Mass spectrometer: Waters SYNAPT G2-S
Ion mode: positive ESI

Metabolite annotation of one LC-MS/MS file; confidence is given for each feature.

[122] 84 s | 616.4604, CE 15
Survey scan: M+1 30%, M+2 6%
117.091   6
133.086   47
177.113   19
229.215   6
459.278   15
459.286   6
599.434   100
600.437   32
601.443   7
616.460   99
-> Ion C30H66NO11+, likely [M+NH4]+ of C30H62O11; structure open. Likely class: Organooxygen compounds. (p = 0.97).
Structure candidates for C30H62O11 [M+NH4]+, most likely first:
- CCCCCCCCCCOCCOCCOCCOCCOCCOCCOCCOCCOCCOCCO (52%)
- none of these (48%)
Peaks:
- 117.091 C6H13O2+
- 133.086 C6H13O3+
- 177.113 C8H17O4+
- 229.215 C14H29O2+
- 459.278 C20H43O11+
- 599.434 C30H63O11+ (loss of NH3)
- 616.460 C30H66NO11+ (precursor)

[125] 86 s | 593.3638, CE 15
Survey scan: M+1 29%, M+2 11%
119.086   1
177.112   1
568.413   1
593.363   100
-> Ion C28H58KO10+, likely [M+K]+ of C28H58O10; structure open. Another ion of the same compound would help confirm this. (p = 0.92).
Peaks:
- 119.086 C9H11+
- 177.112 C8H17O4+
- 593.363 C28H58KO10+ (precursor)

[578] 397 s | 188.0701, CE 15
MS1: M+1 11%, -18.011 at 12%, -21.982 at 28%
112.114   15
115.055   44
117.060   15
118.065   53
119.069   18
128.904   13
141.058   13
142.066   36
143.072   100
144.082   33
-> The ion is C11H10NO2+. (p = 0.98).
Peaks:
- 115.055 C9H7+ (loss of C2H3NO2)
- 118.065 C8H8N+ (loss of C3H2O2)
- 141.058 C10H7N+•
- 142.066 C10H8N+ (loss of CH2O2)
- 143.072 C10H9N+•
- 144.082 C10H10N+ (loss of CO2)

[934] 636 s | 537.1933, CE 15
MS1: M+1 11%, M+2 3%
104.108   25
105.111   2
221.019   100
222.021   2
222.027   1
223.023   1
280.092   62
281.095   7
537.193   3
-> The ion is C16H40N2NaO12P2+. Likely class: Glycerophospholipids. (p = 0.97).
Peaks:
- 104.108 C5H14NO+
- 280.092 C8H20NNaO6P+
- 537.193 C16H40N2NaO12P2+ (precursor)

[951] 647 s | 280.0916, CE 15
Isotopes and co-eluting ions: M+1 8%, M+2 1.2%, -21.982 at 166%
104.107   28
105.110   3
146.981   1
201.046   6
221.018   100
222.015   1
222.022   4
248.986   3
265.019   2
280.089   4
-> Glycero-3-phosphocholine, C[N+](C)(C)CCOP(=O)([O-])OCC(O)CO; C8H20NO6P, [M+Na]+. No standard was run. (p = 0.94).
Structure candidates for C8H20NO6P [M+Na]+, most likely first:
- Glycero-3-phosphocholine, C[N+](C)(C)CCOP(=O)([O-])OCC(O)CO (94%)
- none of these (6%)
Peaks:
- 104.107 C5H14NO+ choline
- 221.018 C5H11NaO6P+ (piece *CCOP(=O)([O-])OCC(O)CO)
- 280.089 C8H20NNaO6P+ (precursor)
